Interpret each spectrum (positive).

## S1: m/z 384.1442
70.066,8 <C4H8N+>; 86.097,16 <C5H12N+>; 116.071,5 <C5H10NO2+>; 120.081,10 <C8H10N+>; 167.071,7 <C9H11O3+>;
191.119,6; 210.053,7; 269.067,6; 270.078,17 <C15H12NO4+>; 282.077,49 <C16H12NO4+>;
296.095,9; 310.144,8 <C19H20NO3+>; 338.096,5; 338.140,100 <C20H20NO4+>; 352.092,10;
366.136,7 <C21H20NO5+>; 366.182,5; 384.145,14 <precursor>
Ion C21H22NO6+; neutral C21H21NO6, RDBE 12; structure open. RT = 622 s

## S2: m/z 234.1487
69.071,10 <C5H9+>; 86.097,94 <C5H12N+>; 108.045,8 <C6H6NO+>; 109.029,9 <C6H5O2+>; 120.081,9 <C8H10N+>;
121.065,11 <C8H9O+>; 135.044,29 <C8H7O2+>; 138.092,100 <C8H12NO+>; 163.040,10; 188.071,11;
188.107,14 <C12H14NO+>; 189.057,18; 216.066,16; 216.103,51; 216.124,25;
216.160,26; 217.050,54; 234.150,55 <precursor>
The ion is C14H20NO2+. (p = 0.99). RT = 623 s

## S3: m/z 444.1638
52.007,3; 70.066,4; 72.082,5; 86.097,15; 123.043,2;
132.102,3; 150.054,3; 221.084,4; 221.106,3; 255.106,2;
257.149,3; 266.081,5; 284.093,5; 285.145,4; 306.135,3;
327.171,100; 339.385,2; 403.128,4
No confident match or formula. RT = 624 s

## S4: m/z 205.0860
81.034,7 <C5H5O+>; 85.029,8 <C4H5O2+>; 97.029,18 <C5H5O2+>; 99.045,5 <C5H7O2+>; 109.029,15 <C6H5O2+>;
121.065,5 <C8H9O+>; 127.039,7 <C6H7O3+>; 131.050,4 <C9H7O+>; 145.066,5 <C10H9O+>; 147.045,5 <C9H7O2+>;
159.081,100 <C11H11O+>; 159.118,4; 161.096,12 <C11H13O+>; 163.112,6; 177.055,6 <C10H9O3+>;
177.091,31 <C11H13O2+>; 177.127,5; 187.075,10
The ion is C12H13O3+. (p = 0.99). RT = 624 s

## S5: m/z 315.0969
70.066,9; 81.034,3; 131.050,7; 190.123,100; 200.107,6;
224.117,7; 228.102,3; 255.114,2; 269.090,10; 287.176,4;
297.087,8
Unassigned. RT = 626 s

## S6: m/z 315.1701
70.066,8 <C4H8N+>; 81.034,8 <C5H5O+>; 131.050,6 <C9H7O+>; 163.076,5 <C10H11O2+>; 183.114,4;
190.123,100 <C12H16NO+>; 191.127,6; 200.108,5 <C13H14NO+>; 224.116,6; 228.102,3;
241.097,4; 255.113,4 <C15H15N2O2+>; 269.092,24; 273.124,4 <C15H17N2O3+>; 287.177,6 <C17H23N2O2+>;
297.089,22; 297.125,4; 315.171,65 <precursor>
The ion is C18H23N2O3+. (p = 0.97). RT = 628 s

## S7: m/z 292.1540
97.029,25 <C5H5O2+>; 109.089,31; 110.097,14 <C7H12N+>; 136.076,25 <C8H10NO+>; 158.060,13 <C10H8NO+>;
163.075,13 <C10H11O2+>; 165.055,59 <C9H9O3+>; 186.055,16; 190.088,13 <C11H12NO2+>; 207.114,9;
214.087,24 <C13H12NO2+>; 246.113,15 <C14H16NO3+>; 256.098,18; 256.134,21 <C16H18NO2+>; 274.079,9;
274.110,11; 274.145,48 <C16H20NO3+>; 292.156,100 <precursor>
The ion is C16H22NO4+. (p = 0.91). RT = 630 s

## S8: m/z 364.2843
86.097,5 <C5H12N+>; 150.056,4 <C8H8NO2+>; 166.087,3; 244.098,3; 252.121,29;
265.080,3; 286.254,79 <C20H32N+>; 304.119,8; 304.264,29 <C20H34NO+>; 315.159,5;
318.117,5; 341.138,4; 346.108,7; 346.227,4; 346.275,100 <C22H36NO2+>;
347.277,3; 359.153,3; 364.288,30 <precursor>
C22H38NO3+; most likely C22H37NO3 as [M+H]+. No structure assigned. (p = 0.91). RT = 631 s

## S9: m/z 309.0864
72.082,5; 81.034,5 <C5H5O+>; 81.070,5; 86.097,10; 99.081,5;
154.050,8 <C7H8NO3+>; 168.103,5; 177.055,29 <C10H9O3+>; 196.096,19; 199.108,6;
219.113,6; 263.082,77 <C16H11N2O2+>; 263.139,8; 277.086,5; 281.093,87 <C16H13N2O3+>;
291.077,14 <C17H11N2O3+>; 291.199,6; 309.087,100 <precursor>
C17H13N2O4+; most likely C17H12N2O4 as [M+H]+. No structure assigned. (p = 0.94). RT = 634 s.
Candidates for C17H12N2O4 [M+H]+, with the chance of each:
Flazin, O=C(O)c1cc2c([nH]c3ccccc32)c(-c2ccc(CO)o2)n1 0.10
other 0.90

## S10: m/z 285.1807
69.071,7 <C5H9+>; 70.066,13 <C4H8N+>; 86.097,24 <C5H12N+>; 95.087,5 <C7H11+>; 98.097,11 <C6H12N+>;
144.102,65 <C7H14NO2+>; 155.119,10 <C8H15N2O+>; 171.113,9 <C8H15N2O2+>; 177.103,8; 183.114,13 <C9H15N2O2+>;
188.107,11 <C12H14NO+>; 195.113,11 <C10H15N2O2+>; 211.181,83 <C12H23N2O+>; 239.176,100 <C13H23N2O2+>; 245.002,6;
253.086,12; 267.152,16; 268.123,10
C14H25N2O4+; most likely C14H24N2O4 as [M+H]+. No structure assigned. Class: Carboxylic acids and derivatives. (p = 0.85). RT = 638 s

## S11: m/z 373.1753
70.066,10 <C4H8N+>; 81.071,5 <C6H9+>; 86.097,6 <C5H12N+>; 137.060,7 <C8H9O2+>; 177.055,7 <C10H9O3+>;
189.054,6; 200.107,6 <C13H14NO+>; 203.070,6 <C12H11O3+>; 230.080,6; 267.116,20;
271.109,5 <C15H15N2O3+>; 296.129,10 <C18H18NO3+>; 313.120,100 <C17H17N2O4+>; 327.134,32 <C18H19N2O4+>; 327.172,54 <C19H23N2O3+>;
329.152,13 <C18H21N2O4+>; 355.171,8; 355.263,8
The ion is C20H25N2O5+. (p = 0.93). RT = 638 s

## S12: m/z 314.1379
86.097,2; 115.076,4 <C6H11O2+>; 154.086,4; 164.071,100 <C9H10NO2+>; 165.075,2;
177.055,39 <C10H9O3+>; 257.055,3; 268.072,36; 268.134,3; 269.077,3;
286.082,5; 296.066,17; 296.129,2; 297.072,2; 314.140,9 <precursor>
C18H20NO4+; most likely C18H19NO4 as [M+H]+. No structure assigned. (p = 0.95). RT = 639 s

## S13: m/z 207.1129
73.066,2; 84.960,9; 96.045,2 <C5H6NO+>; 119.050,1; 125.987,5;
137.108,2; 143.997,2; 147.045,1; 147.092,53 <C9H11N2+>; 148.098,2;
161.060,2; 165.070,1; 165.103,44 <C9H13N2O+>; 175.039,2; 184.970,2;
189.055,2; 207.113,100 <precursor>
The ion is C11H15N2O2+. (p = 0.99). RT = 643 s

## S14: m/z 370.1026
86.097,7 <C5H12N+>; 95.086,5 <C7H11+>; 109.102,5 <C8H13+>; 121.103,4; 135.117,6 <C10H15+>;
147.117,8 <C11H15+>; 161.133,5 <C12H17+>; 175.148,4; 178.087,4; 227.083,47 <C13H11N2O2+>;
237.067,21 <C14H9N2O2+>; 254.081,4; 255.077,100; 268.070,4; 303.045,12;
310.109,4; 324.125,7; 352.120,7
Level 4: C16H17F2N3O3S | [M+H]+. RT = 644 s

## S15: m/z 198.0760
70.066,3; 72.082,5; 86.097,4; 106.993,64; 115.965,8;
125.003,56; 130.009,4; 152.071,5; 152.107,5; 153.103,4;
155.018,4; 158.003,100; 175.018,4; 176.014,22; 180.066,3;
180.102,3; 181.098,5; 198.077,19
Not annotated. RT = 646 s

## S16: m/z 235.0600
109.029,71 <C6H5O2+>; 153.019,44 <C7H5O4+>; 193.050,6 <C10H9O4+>; 217.050,5 <C12H9O4+>; 235.061,100 <precursor>
C12H11O5+; most likely C12H10O5 as [M+H]+. No structure assigned. (p = 0.97). RT = 648 s

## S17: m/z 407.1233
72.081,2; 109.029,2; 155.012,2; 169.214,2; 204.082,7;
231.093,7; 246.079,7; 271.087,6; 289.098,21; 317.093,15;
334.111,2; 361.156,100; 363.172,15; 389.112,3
Unassigned. RT = 648 s

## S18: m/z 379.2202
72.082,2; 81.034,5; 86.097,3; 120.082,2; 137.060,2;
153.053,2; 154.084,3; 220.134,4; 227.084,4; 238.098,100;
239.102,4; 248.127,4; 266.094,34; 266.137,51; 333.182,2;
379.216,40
Not annotated. RT = 648 s

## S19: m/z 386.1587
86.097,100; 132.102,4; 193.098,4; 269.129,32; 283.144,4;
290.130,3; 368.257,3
Unassigned. RT = 649 s

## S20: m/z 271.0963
121.029,13 <C7H5O2+>; 151.087,16; 165.071,10 <C13H9+>; 181.066,8 <C13H9O+>; 183.081,7 <C13H11O+>;
187.076,7 <C12H11O2+>; 193.098,15; 199.076,9 <C13H11O2+>; 211.076,21 <C14H11O2+>; 211.108,7;
215.072,10 <C13H11O3+>; 225.092,7 <C15H13O2+>; 239.071,38 <C15H11O3+>; 240.078,10 <C15H12O3+•>; 243.066,32 <C14H11O4+>;
253.086,8 <C16H13O3+>; 256.072,7; 271.097,100 <precursor>
The ion is C16H15O4+. (p = 1.00). RT = 650 s

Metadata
Source given for the study: cereal vinegar sediment (food)
Mass spectrometer: Q Exactive HF-X
Sample: method: positive mode, HSS T3, Q Exactive HF-X; extract: 80% methanol; material: cereal vinegar sediment
Data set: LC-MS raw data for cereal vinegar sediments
